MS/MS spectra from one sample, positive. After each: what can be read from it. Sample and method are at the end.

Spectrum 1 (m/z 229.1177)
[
211.107	100 = C10H15N2O3+ (H2O lost)
141.102	80 = C7H13N2O+ (C3H4O3 lost)
169.097	26 = C8H13N2O2+ (C2H4O2 lost)
116.070	25 = C5H10NO2+
86.096	18 = C5H12N+
177.054	16
113.034	13 = C4H5N2O2+
229.121	10
85.039	9 = C3H5N2O+
113.107	7 = C6H13N2+
139.039	7 = C7H7O3+ (C3H10N2O lost)
139.073	6
121.028	5 = C7H5O2+
212.111	5
109.101	5 = C8H13+
195.065	5
95.049	4 = C6H7O+
168.074	4
97.065	4
84.081	4
149.060	3
201.123	3
67.054	3
70.065	3
69.070	3
96.081	3
121.064	3
164.076	3
99.044	3
142.106	3
81.070	2
150.054	2
]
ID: Ion C10H17N2O4+, likely [M+H]+ of C10H16N2O4; structure open. Class: Carboxylic acids and derivatives. Estimated probability 0.98. RT = 1.0 min.
Structure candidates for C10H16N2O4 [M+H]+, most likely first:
- CC(C)CC1NC(=O)C(CC(=O)O)NC1=O 0.23
- none of these 0.77

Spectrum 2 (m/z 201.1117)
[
137.096	100 = C9H13O+ (CH2O2 + H2O lost)
165.091	93 = C10H13O2+ (2 H2O lost)
116.078	64
97.065	56 = C6H9O+
183.102	55
101.060	52 = C5H9O2+
115.075	49 = C6H11O2+ (C4H6O2 lost)
85.028	46 = C4H5O2+
113.059	42 = C6H9O2+ (C4H8O2 lost)
81.070	41 = C6H9+
71.049	41 = C4H7O+
69.070	38 = C5H9+
131.974	37
119.085	36 = C9H11+ (CH6O4 lost)
83.049	35 = C5H7O+
79.054	34 = C6H7+
93.070	33 = C7H9+
139.075	31 = C8H11O2+ (C2H6O2 lost)
95.085	28 = C7H11+
55.054	28 = C4H7+
123.080	28 = C8H11O+ (C2H6O3 lost)
137.036	27
98.068	26
147.080	26 = C10H11O+ (3 H2O lost)
121.064	26 = C8H9O+ (C2H8O3 lost)
70.073	25
85.065	24 = C5H9O+
146.041	22
149.984	21
201.112	20 = precursor
177.980	20
99.080	19 = C6H11O+
95.049	19 = C6H7O+
109.101	19 = C8H13+ (C2H4O4 lost)
141.091	19 = C8H13O2+ (C2H4O2 lost)
111.080	17 = C7H11O+ (C3H6O3 lost)
]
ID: Composition C10H17O4+; not identified further. Estimated probability 0.98. RT = 1.2 min

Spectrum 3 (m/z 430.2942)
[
214.107	100 = C10H16NO4+
412.284	75 = C26H38NO3+ (H2O lost)
170.117	30 = C9H16NO2+ (piece *c1c(O)c(C(C)CC)n(C)c1O)
182.117	25 = C10H16NO2+
394.273	16 = C26H36NO2+ (2 H2O lost)
413.286	13
340.226	13 = C22H30NO2+ (C4H10O2 lost)
358.237	12 = C22H32NO3+ (piece *C1C=CC2CC(C)CC(C)C2C1C(=O)c1c(O)c(C(C)CC)n(C)c1O)
430.294	11 = precursor
161.132	11 = C12H17+
316.226	7 = C20H30NO2+
196.096	7 = C10H14NO3+ (piece *C(=O)c1c(O)c(C(C)CC)n(C)c1O)
196.133	7 = C11H18NO2+
163.148	7 = C12H19+
215.110	6
225.163	6 = C17H21+
213.163	6 = C16H21+
384.288	5 = C25H38NO2+ (CH2O2 lost)
388.284	5 = C24H38NO3+ (C2H2O lost)
243.173	4 = C17H23O+
119.085	4 = C9H11+
261.184	4 = C17H25O2+ (piece *C(=O)C1C2C(C)CC(C)CC2C=CC1C1(C)OC1C)
231.174	4 = C16H23O+
224.164	4 = C13H22NO2+
217.195	4 = C16H25+
355.214	4
105.070	3 = C8H9+
145.101	3 = C11H13+
171.117	3 = C13H15+
395.275	3
143.085	3 = C11H11+
95.085	3 = C7H11+
285.185	3 = C19H25O2+
107.085	3 = C8H11+
201.163	2 = C15H21+
147.116	2 = C11H15+
]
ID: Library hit: C1C(C)CC(C)C2C1C=CC(C1(C)OC1C)C2C(=O)c1c(O)c(C(C)CC)n(C)c1O; C26H39NO4; [M+H]+. RT = 0.8 min

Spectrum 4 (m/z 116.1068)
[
116.107	100 = precursor
57.070	31 = C4H9+ (C2H5NO lost)
70.065	11 = C4H8N+ (C2H6O lost)
69.070	6 = C5H9+ (CH5NO lost)
98.096	5 = C6H12N+ (H2O lost)
57.034	3 = C3H5O+ (C3H9N lost)
84.044	2
56.050	2 = C3H6N+ (C3H8O lost)
71.049	2 = C4H7O+ (C2H7N lost)
70.073	2
87.068	2
99.044	2
88.076	1 = C4H10NO+ (C2H4 lost)
87.044	1
73.065	1 = C4H9O+ (C2H5N lost)
97.064	1
58.029	1
74.060	1
100.112	1
72.081	1
98.060	1
58.073	1
55.018	1
55.055	1
]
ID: Composition C6H14NO+; not identified further. Estimated probability 1.00. RT = 0.8 min

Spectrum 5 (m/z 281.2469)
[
69.070	100 = C5H9+
97.101	100 = C7H13+
83.085	99 = C6H11+
245.226	73 = C18H29+ (2 H2O lost)
95.085	67 = C7H11+
263.236	58 = C18H31O+ (H2O lost)
81.070	50 = C6H9+
111.117	47 = C8H15+
109.101	42 = C8H13+
258.034	39
249.106	39
147.117	35 = C11H15+
57.070	33 = C4H9+
55.054	32 = C4H7+
121.101	31 = C9H13+
133.101	30 = C10H13+
107.085	28 = C8H11+
67.054	28 = C5H7+
123.117	26 = C9H15+
135.117	26 = C10H15+
175.148	25
71.085	25 = C5H11+
119.085	24 = C9H11+
161.132	24
97.065	23 = C6H9O+
149.132	23 = C11H17+
240.020	21
163.148	18 = C12H19+
221.226	17 = C16H29+ (C2H4O2 lost)
189.164	17
165.127	17 = C11H17O+
93.070	16 = C7H9+
105.070	16 = C8H9+
183.065	16
245.080	16
125.132	15 = C9H17+
]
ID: Composition C18H33O2+; not identified further. Class: Fatty Acyls. Estimated probability 1.00. RT = 1.2 min

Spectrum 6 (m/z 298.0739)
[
252.068	100 = C12H14NO3S+ (CH2O2 lost)
206.063	47 = C11H12NOS+ (C2H4O4 lost)
298.074	32 = precursor
173.083	10 = C11H11NO+•
253.072	9
81.070	9 = C6H9+
130.065	8 = C9H8N+
210.058	7 = C10H12NO2S+ (C3H4O3 lost)
95.085	7 = C7H11+
234.058	7 = C12H12NO2S+ (CH2O2 + H2O lost)
71.085	7 = C5H11+
215.022	7
271.049	6
279.231	6
164.053	6 = C9H10NS+
99.080	6 = C6H11O+
253.038	5
69.070	5 = C5H9+
67.054	5 = C5H7+
215.000	4 = C8H7O5S+ (C5H9N lost)
109.101	4 = C8H13+
197.012	4
97.065	4
97.101	4
238.052	4
207.067	4
83.085	3
144.958	3
176.070	3
180.047	3
195.035	3
135.117	3
121.101	3
256.263	3
107.085	3
192.048	3
]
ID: Ion C13H16NO5S+, likely [M+H]+ of C13H15NO5S; structure open. Estimated probability 0.91. RT = 1.0 min

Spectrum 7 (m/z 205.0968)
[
188.070	100 = C11H10NO2+ (NH3 lost)
146.060	51 = C9H8NO+ (C2H5NO lost)
188.035	12
99.044	12
85.028	10
144.080	8 = C10H10N+ (CH3NO2 lost)
158.081	7
189.074	6
69.033	5
159.092	5 = C10H11N2+ (CH2O2 lost)
95.049	5
127.039	4
81.033	4
97.028	4
109.028	4
71.049	4
129.055	4
155.070	4
173.081	3
132.081	3 = C9H10N+ (C2H3NO2 lost)
57.034	3
187.075	3
140.107	3
118.065	3 = C8H8N+ (C3H5NO2 lost)
170.060	3 = C11H8NO+ (H2O + NH3 lost)
147.063	3
177.090	3
109.065	2
186.112	2
145.065	2
140.070	2
101.060	2
115.039	2
81.070	2
137.060	2
]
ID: Level 3: C11H12N2O2 | [M+H]+ | Tryptophan or isomer | NC(Cc1c[nH]c2ccccc12)C(=O)O Ambiguous: O=C(O)CNCc1c[nH]c2ccccc12 fits too. (Organoheterocyclic compounds / Indoles and derivatives). RT = 0.8 min

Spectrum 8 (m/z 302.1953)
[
302.195	100 = precursor
102.091	90 = C5H12NO+
123.117	27 = C9H15+
202.107	24 = C9H16NO4+
261.075	9
162.076	9 = C6H12NO4+
245.092	8
85.065	8 = C5H9O+
62.060	6 = C2H8NO+
255.075	6
81.070	6 = C6H9+
285.086	5
188.091	5 = C8H14NO4+
145.049	4 = C6H9O4+
229.097	4
128.107	4 = C7H14NO+
121.028	4 = C7H5O2+
109.076	4
227.081	3
84.081	3
86.096	3
177.054	3
108.068	3
95.049	3
285.122	3
57.034	3
219.969	3
248.103	3
103.095	3
116.070	2
97.065	2
67.054	2
95.085	2
58.065	2
72.081	2
217.097	2
]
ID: Ion C15H28NO5+, likely [M+H]+ of C15H27NO5; structure open. Estimated probability 0.95. RT = 0.6 min.
Structure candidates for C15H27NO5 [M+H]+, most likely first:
- CC1(C)CC(O)CC(C)(C)N1CCOC(=O)CCC(=O)O 0.30
- CC1(C)CC(OC(=O)CCC(=O)O)CC(C)(C)N1CCO 0.30
- none of these 0.40

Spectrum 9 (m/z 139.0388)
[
121.028	100 = C7H5O2+ (H2O lost)
116.966	11
97.028	8 = C5H5O2+ (C2H2O lost)
139.039	8 = precursor
97.065	7
93.033	7 = C6H5O+ (CH2O2 lost)
65.039	7 = C5H5+ (C2H2O3 lost)
122.032	7
83.049	5 = C5H7O+ (C2O2 lost)
93.070	5
111.080	4
111.044	4
95.049	4
96.068	3
67.054	3
79.054	3
70.065	2
]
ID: Composition C7H7O3+; not identified further. Estimated probability 1.00. RT = 1.0 min

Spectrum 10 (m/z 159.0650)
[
99.044	100 = C5H7O2+ (C2H4O2 lost)
159.065	28 = precursor
72.081	19
113.963	13
95.085	13
99.080	12
114.091	11
71.049	10 = C4H7O+ (C3H4O3 lost)
113.059	10 = C6H9O2+ (CH2O2 lost)
124.028	10
131.974	8
146.961	8
112.075	8
128.950	7
55.935	7
118.086	7
115.023	6
95.049	6 = C6H7O+ (CH2O2 + H2O lost)
141.054	6 = C7H9O3+ (H2O lost)
57.034	6 = C3H5O+
81.070	6 = C6H9+ (CH2O4 lost)
69.070	5 = C5H9+ (C2H2O4 lost)
56.965	4
153.956	4
97.065	4 = C6H9O+ (CH2O3 lost)
135.945	4
112.084	4
72.937	4
140.079	3
90.948	3
100.047	3
125.002	3
117.959	3
67.054	3
55.054	3
141.091	3
]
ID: Ion C7H11O4+, likely [M+H]+ of C7H10O4; structure open. Estimated probability 0.92. RT = 0.9 min.
Structure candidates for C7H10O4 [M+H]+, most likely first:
- 4,6-dioxoheptanoic acid, CC(=O)CC(=O)CCC(=O)O 0.07
- 3,6-dioxoheptanoic acid, CC(=O)CCC(=O)CC(=O)O 0.07
- 3-methylidenehexanedioic acid, C=C(CCC(=O)O)CC(=O)O 0.04
- [(E)-3-acetyloxyprop-2-enyl] acetate, CC(=O)OC=CCOC(C)=O 0.03
- none of these 0.79

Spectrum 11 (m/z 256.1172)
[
256.117	100 = precursor
100.076	45 = C5H10NO+
89.060	22 = C4H9O2+
151.075	22 = C9H11O2+
179.070	20 = C10H11O3+ (C2H7NO2 lost)
239.148	15
229.038	14
95.049	13 = C6H7O+
210.022	13
60.045	12 = C2H6NO+
197.079	12
133.086	11 = C6H13O3+
55.054	10 = C4H7+
153.054	9 = C8H9O3+
95.085	9 = C7H11+
196.097	9 = C10H14NO3+ (C2H4O2 lost)
81.070	8 = C6H9+
211.027	8
211.107	8
139.039	7 = C7H7O3+
83.049	7 = C5H7O+
97.065	7 = C6H9O+
220.061	7
161.059	6 = C10H9O2+ (C2H9NO3 lost)
178.085	6 = C10H12NO2+ (C2H6O3 lost)
180.064	6
69.070	6 = C5H9+
101.060	6 = C5H9O2+
99.044	6 = C5H7O2+
112.039	6 = C5H6NO2+
133.065	6 = C9H9O+
152.070	6 = C8H10NO2+
81.033	6 = C5H5O+
57.070	6 = C4H9+
123.080	6 = C8H11O+
113.060	6 = C6H9O2+
]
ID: Composition C12H18NO5+; not identified further. Estimated probability 0.98. RT = 0.9 min

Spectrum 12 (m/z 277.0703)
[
259.060	100 = C14H11O5+ (H2O lost)
231.065	84 = C13H11O4+ (CH2O2 lost)
163.148	39
203.070	39 = C12H11O3+ (C2H2O3 lost)
237.073	35
233.080	33 = C13H13O4+ (CO2 lost)
277.070	27 = precursor
107.085	16
205.086	16 = C12H13O3+ (C2O3 lost)
235.057	16
217.195	14
121.101	13
81.070	13 = C6H9+
95.085	12
241.195	12
145.101	11 = C11H13+
161.132	10
67.054	10 = C5H7+
119.085	9
105.070	9 = C8H9+
177.091	9 = C11H13O2+ (C3O4 lost)
175.075	9 = C11H11O2+
109.101	9
259.205	8
93.070	8 = C7H9+
260.063	8
261.075	8
217.085	8
95.049	8 = C6H7O+
69.034	7 = C4H5O+
232.068	7
147.117	7
109.065	7 = C7H9O+
205.159	7
231.173	6
135.117	6
]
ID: Ion C14H13O6+, likely [M+H]+ of C14H12O6; structure open. Estimated probability 0.93. RT = 0.9 min

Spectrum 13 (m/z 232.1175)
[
179.070	100 = C10H11O3+ (2 H2O + NH3 lost)
72.081	62
151.075	56 = C9H11O2+ (CH7NO3 lost)
137.059	21 = C8H9O2+ (C2H9NO3 lost)
99.044	19 = C5H7O2+
95.049	18 = C6H7O+
117.054	15 = C5H9O3+
57.034	14 = C3H5O+
121.028	13 = C7H5O2+
141.054	13 = C7H9O3+ (C3H9NO2 lost)
197.080	12 = C10H13O4+ (H2O + NH3 lost)
101.023	12 = C4H5O3+
97.065	11 = C6H9O+
109.065	10 = C7H9O+
81.033	10 = C5H5O+
125.023	9 = C6H5O3+
71.049	9 = C4H7O+
133.065	8 = C9H9O+ (CH9NO4 lost)
139.039	7 = C7H7O3+ (C3H11NO2 lost)
155.034	7 = C7H7O4+ (C3H11NO lost)
123.080	5 = C8H11O+
180.073	5
59.049	4 = C3H7O+
99.008	4 = C4H3O3+
73.084	4
123.044	4 = C7H7O2+
215.091	4
55.054	3
73.028	3
132.102	3
97.028	3
86.096	3
55.018	3
153.054	3
115.075	2
152.079	2
]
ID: Composition C10H18NO5+; not identified further. Estimated probability 1.00. RT = 1.1 min

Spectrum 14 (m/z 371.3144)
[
147.065	100 = C6H11O4+
129.054	70 = C6H9O3+
101.060	47 = C5H9O2+
111.044	38 = C6H7O2+
71.086	26 = C5H11+
57.070	16 = C4H9+
83.049	9
55.054	8 = C4H7+
95.085	7
95.049	7
91.057	7
139.039	6
97.101	6
148.069	5
268.062	4
109.101	3
81.070	3
147.117	2
123.116	2
200.091	2
121.101	2
]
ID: Level 3: C22H42O4 | [M+H]+ | Di(2-ethylhexyl) adipate or isomer | CCCCC(CC)COC(=O)CCCCC(=O)OCC(CC)CCCC. Belongs to Fatty Acyls. RT = 0.9 min

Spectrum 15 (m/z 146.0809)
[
100.076	100 = C5H10NO+ (CH2O2 lost)
72.081	67 = C4H10N+ (C2H2O3 lost)
118.065	30
128.049	20
122.019	14
139.073	13
91.054	11
117.070	11
55.054	8 = C4H7+ (C2H5NO3 lost)
100.112	8
86.096	5
119.049	5
115.054	5
119.086	4
103.054	4
56.965	4
101.078	4
105.070	3
85.065	3
99.044	3
85.028	3
73.084	3
57.070	3
124.015	3
123.964	2
97.051	2
118.086	2
67.054	2
69.033	2
119.069	2
]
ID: Ion C6H12NO3+, likely [M+H]+ of C6H11NO3; structure open. Class: Carboxylic acids and derivatives. Estimated probability 0.97. RT = 0.7 min.
Structure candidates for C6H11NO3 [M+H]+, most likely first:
- 2-formamido-3-methylbutanoic acid, CC(C)C(NC=O)C(=O)O 0.48
- none of these 0.52

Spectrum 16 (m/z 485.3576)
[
102.091	100 = C5H12NO+
485.358	69 = precursor
184.169	56 = C11H22NO+
302.195	12 = C15H28NO5+
385.270	12 = C20H37N2O5+
202.107	10 = C9H16NO4+
84.081	8 = C5H10N+
128.107	7 = C7H14NO+
123.117	7 = C9H15+
271.026	5
185.173	4
103.095	3
]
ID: Ion C26H49N2O6+, likely [M+H]+ of C26H48N2O6; structure open. Class: Piperidines. Estimated probability 0.98. RT = 0.9 min.
Structure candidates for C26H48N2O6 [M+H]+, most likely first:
- CC1(C)CC(OC(=O)CCC(=O)OC2CC(C)(C)N(CCO)C(C)(C)C2)CC(C)(C)N1CCO 0.49
- CCON1C(C)(C)CC(OC(=O)CCC(=O)OC2CC(C)(C)N(OCC)C(C)(C)C2)CC1(C)C 0.05
- none of these 0.46

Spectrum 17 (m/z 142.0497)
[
81.033	100 = C5H5O+ (CH3NO2 lost)
95.049	23
142.049	21 = precursor
82.037	16
113.963	12
125.023	10 = C6H5O3+ (NH3 lost)
131.974	9
97.065	7
81.070	6
72.937	6
67.054	5 = C5H7+ (CHNO3 lost)
95.085	5
120.023	5
125.059	5
96.052	5
97.028	5 = C5H5O2+ (CH3NO lost)
90.947	5
79.054	5
83.049	4 = C5H7O+ (CHNO2 lost)
55.054	4
100.039	4
72.081	4
115.039	4
118.963	3
84.081	3
123.044	3
69.070	3
97.101	3
71.049	3
55.018	2
]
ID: Composition C6H8NO3+; not identified further. Estimated probability 0.94. RT = 1.2 min

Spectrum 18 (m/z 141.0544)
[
95.049	100 = C6H7O+ (CH2O2 lost)
81.033	56 = C5H5O+ (C2H4O2 lost)
141.054	16 = precursor
96.052	5
99.044	4 = C5H7O2+ (C2H2O lost)
67.054	4 = C5H7+ (C2H2O3 lost)
113.963	4
122.032	4
95.085	3
123.044	3
131.974	3
97.065	3
100.039	2
82.037	2
71.049	2
]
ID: Ion C7H9O3+, likely [M+H]+ of C7H8O3; structure open. Estimated probability 0.73. RT = 0.6 min.
Structure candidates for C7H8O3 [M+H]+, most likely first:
- 3-(furan-2-yl)propanoic acid, O=C(O)CCc1ccco1 0.11
- none of these 0.89

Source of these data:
Sample origin: Alternaria
MS platform: Q Exactive
Sample: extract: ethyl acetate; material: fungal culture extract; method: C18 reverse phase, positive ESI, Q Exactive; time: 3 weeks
Study: Chemical and Genetic Fungal Diversity
Tags: LCMS, ALTERNARIA
Repository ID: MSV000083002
